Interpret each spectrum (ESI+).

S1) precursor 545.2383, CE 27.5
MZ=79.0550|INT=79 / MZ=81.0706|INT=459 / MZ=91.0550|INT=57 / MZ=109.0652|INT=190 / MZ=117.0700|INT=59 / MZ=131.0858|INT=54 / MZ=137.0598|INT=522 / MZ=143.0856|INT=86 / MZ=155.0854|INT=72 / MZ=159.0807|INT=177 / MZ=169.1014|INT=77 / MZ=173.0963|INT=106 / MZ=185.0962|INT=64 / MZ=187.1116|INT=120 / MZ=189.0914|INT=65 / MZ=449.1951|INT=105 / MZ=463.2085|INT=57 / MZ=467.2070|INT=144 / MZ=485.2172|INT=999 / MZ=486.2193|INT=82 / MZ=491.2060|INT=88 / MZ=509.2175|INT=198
Ion C29H37O10+, likely [M+H]+ of C29H36O10; structure open.
Peaks:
  79.0550 = C6H7+
  81.0706 = C6H9+
  91.0550 = C7H7+
  109.0652 = C7H9O+
  117.0700 = C9H9+
  131.0858 = C10H11+
  137.0598 = C8H9O2+
  143.0856 = C11H11+
  155.0854 = C12H11+
  159.0807 = C11H11O+
  169.1014 = C13H13+
  173.0963 = C12H13O+
  185.0962 = C13H13O+
  187.1116 = C13H15O+
  189.0914 = C12H13O2+
  467.2070 = C27H31O7+ (loss of C2H6O3)
  485.2172 = C27H33O8+ (loss of C2H4O2)
  491.2060 = C29H31O7+ (loss of 3 H2O)
  509.2175 = C29H33O8+ (loss of 2 H2O)

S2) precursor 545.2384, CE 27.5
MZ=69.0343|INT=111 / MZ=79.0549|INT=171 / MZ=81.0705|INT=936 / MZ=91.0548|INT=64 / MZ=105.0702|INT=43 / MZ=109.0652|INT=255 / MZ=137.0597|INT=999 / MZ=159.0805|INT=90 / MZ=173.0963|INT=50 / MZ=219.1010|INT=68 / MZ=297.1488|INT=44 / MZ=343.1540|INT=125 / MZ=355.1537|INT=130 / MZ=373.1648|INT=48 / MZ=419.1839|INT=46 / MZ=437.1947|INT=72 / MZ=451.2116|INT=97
Ion C29H37O10+, likely [M+H]+ of C29H36O10; structure open.
Peaks:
  69.0343 = C4H5O+
  79.0549 = C6H7+
  81.0705 = C6H9+
  91.0548 = C7H7+
  105.0702 = C8H9+
  109.0652 = C7H9O+
  137.0597 = C8H9O2+
  159.0805 = C11H11O+
  173.0963 = C12H13O+
  219.1010 = C13H15O3+
  297.1488 = C19H21O3+
  343.1540 = C20H23O5+
  355.1537 = C21H23O5+
  373.1648 = C21H25O6+
  451.2116 = C27H31O6+ (loss of C2H6O4)

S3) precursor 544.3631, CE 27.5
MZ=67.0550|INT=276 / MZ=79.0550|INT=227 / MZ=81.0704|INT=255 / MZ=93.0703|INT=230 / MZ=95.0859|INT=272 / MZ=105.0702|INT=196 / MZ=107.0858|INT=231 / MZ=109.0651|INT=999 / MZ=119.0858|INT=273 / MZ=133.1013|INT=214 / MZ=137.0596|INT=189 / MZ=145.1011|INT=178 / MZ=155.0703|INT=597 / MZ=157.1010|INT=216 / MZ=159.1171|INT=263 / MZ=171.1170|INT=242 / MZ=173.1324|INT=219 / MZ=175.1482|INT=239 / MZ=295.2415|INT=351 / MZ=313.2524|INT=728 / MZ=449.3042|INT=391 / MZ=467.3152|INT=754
Ion C32H50NO6+, likely [M+NH4]+ of C32H46O6; structure open.
Peaks:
  67.0550 = C5H7+
  79.0550 = C6H7+
  81.0704 = C6H9+
  93.0703 = C7H9+
  95.0859 = C7H11+
  105.0702 = C8H9+
  107.0858 = C8H11+
  109.0651 = C7H9O+
  119.0858 = C9H11+
  133.1013 = C10H13+
  137.0596 = C8H9O2+
  145.1011 = C11H13+
  155.0703 = C8H11O3+
  157.1010 = C12H13+
  159.1171 = C12H15+
  171.1170 = C13H15+
  173.1324 = C13H17+
  175.1482 = C13H19+
  313.2524 = C22H33O+
  467.3152 = C30H43O4+ (loss of C2H7NO2)

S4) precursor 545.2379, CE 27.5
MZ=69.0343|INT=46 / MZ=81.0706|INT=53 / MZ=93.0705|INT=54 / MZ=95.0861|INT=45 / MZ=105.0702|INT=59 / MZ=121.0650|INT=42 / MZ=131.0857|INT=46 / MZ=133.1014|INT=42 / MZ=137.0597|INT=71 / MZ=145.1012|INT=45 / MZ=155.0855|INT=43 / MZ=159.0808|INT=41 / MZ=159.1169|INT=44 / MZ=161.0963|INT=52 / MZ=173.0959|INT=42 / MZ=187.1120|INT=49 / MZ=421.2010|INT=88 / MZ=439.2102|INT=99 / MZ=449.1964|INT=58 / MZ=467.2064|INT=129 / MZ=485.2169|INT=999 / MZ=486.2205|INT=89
The ion is C29H37O10+.
Peaks:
  69.0343 = C4H5O+
  81.0706 = C6H9+
  93.0705 = C7H9+
  95.0861 = C7H11+
  105.0702 = C8H9+
  121.0650 = C8H9O+
  131.0857 = C10H11+
  133.1014 = C10H13+
  137.0597 = C8H9O2+
  145.1012 = C11H13+
  155.0855 = C12H11+
  159.0808 = C11H11O+
  159.1169 = C12H15+
  161.0963 = C11H13O+
  173.0959 = C12H13O+
  187.1120 = C13H15O+
  421.2010 = C26H29O5+
  449.1964 = C27H29O6+ (loss of C2H8O4)
  467.2064 = C27H31O7+ (loss of C2H6O3)
  485.2169 = C27H33O8+ (loss of C2H4O2)

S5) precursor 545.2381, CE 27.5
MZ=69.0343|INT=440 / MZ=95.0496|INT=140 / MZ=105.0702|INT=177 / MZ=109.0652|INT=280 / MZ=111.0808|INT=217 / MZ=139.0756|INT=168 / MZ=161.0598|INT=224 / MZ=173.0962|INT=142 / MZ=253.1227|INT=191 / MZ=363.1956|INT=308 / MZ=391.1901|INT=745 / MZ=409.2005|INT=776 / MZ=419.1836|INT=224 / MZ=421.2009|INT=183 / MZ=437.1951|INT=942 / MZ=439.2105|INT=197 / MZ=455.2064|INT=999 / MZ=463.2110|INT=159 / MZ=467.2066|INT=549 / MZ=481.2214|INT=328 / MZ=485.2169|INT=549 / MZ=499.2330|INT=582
Ion C29H37O10+, likely [M+H]+ of C29H36O10; structure open.
Chance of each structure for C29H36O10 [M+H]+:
  Lancifodilactone G, CC1CC2(OC1=O)OC13OC4(CCC5(C)C(=O)C(C)C2C51)CC12OC(=O)CC1OC(C)(CO)C2CCC4=C3O, p=14%
  CC1C(=O)OC2C1OC13OC4(CCC5(C)C(=O)C(C)C2C51)CC12OC(=O)CC1OC(C)(CO)C2CCC4C3=O (in silico), p=5%
  none of these, p=81%
Peaks:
  69.0343 = C4H5O+
  95.0496 = C6H7O+
  105.0702 = C8H9+
  109.0652 = C7H9O+
  111.0808 = C7H11O+
  139.0756 = C8H11O2+
  161.0598 = C10H9O2+
  173.0962 = C12H13O+
  253.1227 = C17H17O2+
  363.1956 = C24H27O3+
  391.1901 = C25H27O4+
  409.2005 = C25H29O5+
  421.2009 = C26H29O5+
  455.2064 = C26H31O7+ (loss of C3H6O3)
  463.2110 = C28H31O6+ (loss of CH6O4)
  467.2066 = C27H31O7+ (loss of C2H6O3)
  481.2214 = C28H33O7+ (loss of CH2O2 + H2O)
  485.2169 = C27H33O8+ (loss of C2H4O2)
  499.2330 = C28H35O8+ (loss of CH2O2)

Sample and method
Source given for the study: Schisandra chinensis
Instrument: Q Exactive
Study: Reference metabolome of Schisandra chinensis, several tissues, redundant spectra removed
